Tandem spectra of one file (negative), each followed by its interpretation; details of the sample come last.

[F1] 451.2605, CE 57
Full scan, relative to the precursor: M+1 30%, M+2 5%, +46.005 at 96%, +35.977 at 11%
- 106.0413;6
- 107.0494;100 = C7H7O-
- 108.0206;5
- 121.0287;43 = C7H5O2-
- 135.0807;24 = C9H11O-
- 179.0705;16 = C10H11O3-
- 379.2390;74 = C24H31N2O2- loss of C3H4O2
- 407.2708;87 = C26H35N2O2- loss of CO2
- 451.2606;23 = C27H35N2O4- precursor
Repaglinide, C27H36N2O4, [M-H]-, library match (level 2). SMILES CCOc1cc(CC(=O)NC(CC(C)C)c2ccccc2N2CCCCC2)ccc1C(=O)O. (Piperidines). tR 0.4 min.

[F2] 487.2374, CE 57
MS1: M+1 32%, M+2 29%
- 67.0834;29
- 107.0492;61 = C7H7O-
- 121.0279;46 = C7H5O2-
- 407.2716;37
- 451.2595;100 = C27H35N2O4- loss of HCl
C27H36N2O4, seen as [M+Cl]-; assigned to Repaglinide, CCOc1cc(CC(=O)NC(CC(C)C)c2ccccc2N2CCCCC2)ccc1C(=O)O. Confidence 1.00. tR 0.4 min.
Ranked candidates for C27H36N2O4 [M+Cl]-: Repaglinide, CCOc1cc(CC(=O)NC(CC(C)C)c2ccccc2N2CCCCC2)ccc1C(=O)O, p=1.00; not listed, p=0.00

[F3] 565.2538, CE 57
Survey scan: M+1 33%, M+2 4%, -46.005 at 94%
- 59.0358;18
- 68.9947;81 = CF3-
- 104.9372;20
- 112.9851;100 = C2F3O2-
- 120.9120;22
- 155.1180;19 = C8H15N2O-
- 164.9172;19
- 239.9586;20
- 409.2074;21
- 440.8911;23
The ion is C29H36F3N2O6-. This ion alone may not settle the call. Confidence 0.98. tR 0.4 min.

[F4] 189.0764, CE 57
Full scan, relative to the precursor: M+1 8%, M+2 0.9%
- 73.0287;5 = C3H5O2-
- 79.9564;9
- 99.0807;71 = C6H11O- loss of C2H2O4
- 107.0494;13
- 108.0207;6
- 109.0287;72
- 115.0392;100 = C5H7O3- loss of C3H6O2
- 127.0757;22 = C7H11O2- loss of CH2O3
- 189.0764;87 = C8H13O5- precursor
Level 3: related to the [M-H]- ion of 2-Isopropylmalic acid, CC(C)C(O)(CC(=O)O)C(=O)O, with +CH2 (+14.0157 Da). Formula C8H14O5, [M-H]-. The scaffold is a hypothesis. tR 0.4 min.

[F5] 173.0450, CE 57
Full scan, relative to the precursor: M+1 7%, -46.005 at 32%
- 57.0337;35 = C3H5O-
- 59.0131;21 = C2H3O2-
- 72.9919;14 = C2HO3-
- 79.9566;12
- 83.0497;26 = C5H7O- loss of C2H2O4
- 104.9948;16
- 111.0442;58 = C6H7O2- loss of CH2O3
- 129.0549;66 = C6H9O3- loss of CO2
- 130.0869;23
- 132.9905;16
- 152.9967;14
- 154.9791;12
- 155.0345;26 = C7H7O4- loss of H2O
- 173.0448;100 = C7H9O5- precursor
The ion is C7H9O5-. Confidence 1.00. tR 0.9 min.

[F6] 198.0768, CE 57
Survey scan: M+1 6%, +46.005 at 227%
- 69.0333;8 = C4H5O-
- 82.0286;6 = C4H4NO-
- 83.0127;5 = C4H3O2-
- 84.0446;40 = C4H6NO-
- 110.9901;17
- 112.0394;14 = C5H6NO2- loss of C4H6O2
- 112.0763;10 = C6H10NO- loss of C3H2O3
- 122.0600;7 = C7H8NO- loss of C2H4O3
- 126.0551;7 = C6H8NO2- loss of C3H4O2
- 154.0325;17
- 154.0865;89 = C8H12NO2- loss of CO2
- 162.8385;8
- 180.0658;5 = C9H10NO3- loss of H2O
- 198.0766;100 = C9H12NO4- precursor
Ion C9H12NO4-, likely [M-H]- of C9H13NO4; structure open. Confidence 0.72. tR 0.9 min.

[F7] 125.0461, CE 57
- 82.0400;23 = C3H4N3- loss of HNCO
- 96.1044;15
- 107.0357;21 = C4H3N4- loss of H2O
- 125.0456;100 = C4H5N4O- precursor
Ion C4H5N4O-, likely [M-H]- of C4H6N4O; structure open. Confidence 0.92. tR 1.4 min.
Ranked candidates for C4H6N4O [M-H]-: 5-Aminoimidazole-4-carboxamide, NC(=O)c1nc[nH]c1N, p=0.48; not listed, p=0.52

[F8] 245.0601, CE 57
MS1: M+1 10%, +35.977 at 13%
- 79.9565;11
- 80.9643;90 = HO3S-
- 97.0398;6 = C4H5N2O-
- 113.0339;6 = C4H5N2O2-
- 127.0504;7 = C5H7N2O2-
- 153.0665;11 = C7H9N2O2- loss of C2H4O2S
- 201.0700;37 = C8H13N2O2S- loss of CO2
- 201.0882;9 = C8H13N2O4- loss of CS
- 245.0602;100 = C9H13N2O4S- precursor
Formula C9H14N2O4S ([M-H]-), rings plus double bonds: 4. No structure assigned. tR 1.8 min.

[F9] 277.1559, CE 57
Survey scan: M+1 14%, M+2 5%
- 129.1023;43 = C6H13N2O-
- 147.0438;8 = C9H7O2-
- 164.0708;7 = C9H10NO2-
- 172.8225;4
- 206.1171;3 = C12H16NO2- loss of C3H5NO
- 233.1644;5 = C14H21N2O- loss of CO2
- 237.2051;3
- 277.1559;100 = C15H21N2O3- precursor
[M-H]- of C15H22N2O3: H-Ile-Phe, CCC(C)C(N)C(=O)NC(Cc1ccccc1)C(=O)O, or an isomer much like it. Likely class: Carboxylic acids and derivatives. Confidence 0.95. tR 2.1 min.

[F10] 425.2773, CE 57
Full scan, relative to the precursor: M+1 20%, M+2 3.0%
- 111.9867;7
- 116.0708;8 = C5H10NO2-
- 169.1334;22 = C9H17N2O-
- 211.1454;6 = C11H19N2O2-
- 213.1239;21 = C10H17N2O3-
- 220.8953;6
- 425.2766;100 = C21H37N4O5- precursor
The ion is C21H37N4O5-. Likely class: Polypeptides. Confidence 1.00. tR 2.1 min.

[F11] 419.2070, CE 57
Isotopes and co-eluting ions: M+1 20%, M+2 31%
- 124.8880;13
- 230.0020;14
- 383.2296;100 = C18H31N4O5- loss of HCl
- 398.7734;16
Ion C18H32ClN4O5-, likely [M+Cl]- of C18H32N4O5; structure open. Likely class: Polypeptides. This ion alone may not settle the call. Confidence 0.92. tR 2.3 min.

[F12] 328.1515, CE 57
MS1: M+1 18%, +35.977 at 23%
- 74.0238;27 = C2H4NO2-
- 81.0799;8
- 82.0288;9 = C4H4NO-
- 127.0506;26 = C5H7N2O2-
- 139.0870;17 = C7H11N2O-
- 141.0665;28 = C6H9N2O2-
- 148.0435;9
- 166.0870;11 = C9H12NO2-
- 209.0922;18 = C10H13N2O3-
- 219.9185;8
- 240.1357;10
- 284.1252;100 = C12H18N3O5- loss of C2H4O
- 306.1784;8
- 328.1505;67 = C14H22N3O6- precursor
Ion C14H22N3O6-, likely [M-H]- of C14H23N3O6; structure open. Likely class: Polypeptides. Confidence 0.96. tR 2.4 min.
Ranked candidates for C14H23N3O6 [M-H]-: CC(C)C(NC(=O)C1CCC(=O)N1)C(=O)NC(C(=O)O)C(C)O (in silico), p=0.16; not listed, p=0.84

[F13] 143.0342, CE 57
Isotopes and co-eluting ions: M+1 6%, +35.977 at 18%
- 69.0334;20 = C4H5O- loss of C2H2O3
- 71.0130;78 = C3H3O2- loss of C3H4O2
- 84.0059;19
- 85.0283;100 = C4H5O2- loss of C2H2O2
- 87.0077;43 = C3H3O3- loss of C3H4O
- 97.0284;25 = C5H5O2- loss of CH2O2
- 99.0443;19 = C5H7O2- loss of CO2
- 143.0330;18 = C6H7O4- precursor
The ion is C6H7O4-. Confidence 1.00. tR 2.6 min.

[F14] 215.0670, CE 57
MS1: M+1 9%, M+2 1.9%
- 82.0289;34 = C4H4NO-
- 84.0446;4 = C4H6NO-
- 85.0400;10 = C3H5N2O-
- 112.0270;6
- 113.0347;5 = C4H5N2O2-
- 113.0712;6 = C5H9N2O-
- 128.0346;16 = C5H6NO3- loss of C3H5NO2
- 141.0662;62 = C6H9N2O2- loss of C2H2O3
- 153.0663;43 = C7H9N2O2- loss of CH2O3
- 167.0460;4 = C7H7N2O3- loss of CH4O2
- 171.0768;11 = C7H11N2O3- loss of CO2
- 185.0563;100 = C7H9N2O4- loss of CH2O
- 215.0672;54 = C8H11N2O5- precursor
The ion is C8H11N2O5-. Likely class: Carboxylic acids and derivatives. Confidence 1.00. tR 2.6 min.

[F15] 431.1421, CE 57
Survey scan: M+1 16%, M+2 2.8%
- 62.9974;12
- 82.0290;18 = C4H4NO-
- 141.0656;18 = C6H9N2O2-
- 153.0660;16 = C7H9N2O2-
- 185.0562;22 = C7H9N2O4-
- 215.0672;100 = C8H11N2O5-
The ion is C16H23N4O10-. Likely class: Carboxylic acids and derivatives. This ion alone may not settle the call. Confidence 0.98. tR 2.6 min.

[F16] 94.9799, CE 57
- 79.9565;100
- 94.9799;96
The ion is CH3O3S-. May be an in-source fragment. Confidence 0.96. tR 2.7 min.

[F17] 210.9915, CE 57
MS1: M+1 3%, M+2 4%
- 71.0130;28 = C3H3O2-
- 78.9580;15
- 79.9564;24
- 80.9642;18 = HO3S-
- 94.9799;11 = CH3O3S-
- 96.9686;4
- 122.9749;100 = C2H3O4S- loss of C3H4O3
- 150.9703;7 = C3H3O5S- loss of C2H4O2
- 210.9938;20
Ion C5H7O7S-, likely [M-H]- of C5H8O7S; structure open. Confidence 0.96. tR 2.8 min.

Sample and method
Acquired on: Thermo Q Exactive HF hybrid Orbitrap
Medium: Brain Heart Infusion
Material: bacterial growth medium
Dose: 20 µM
Treatment: Repaglinide
Run type: medium control
Sample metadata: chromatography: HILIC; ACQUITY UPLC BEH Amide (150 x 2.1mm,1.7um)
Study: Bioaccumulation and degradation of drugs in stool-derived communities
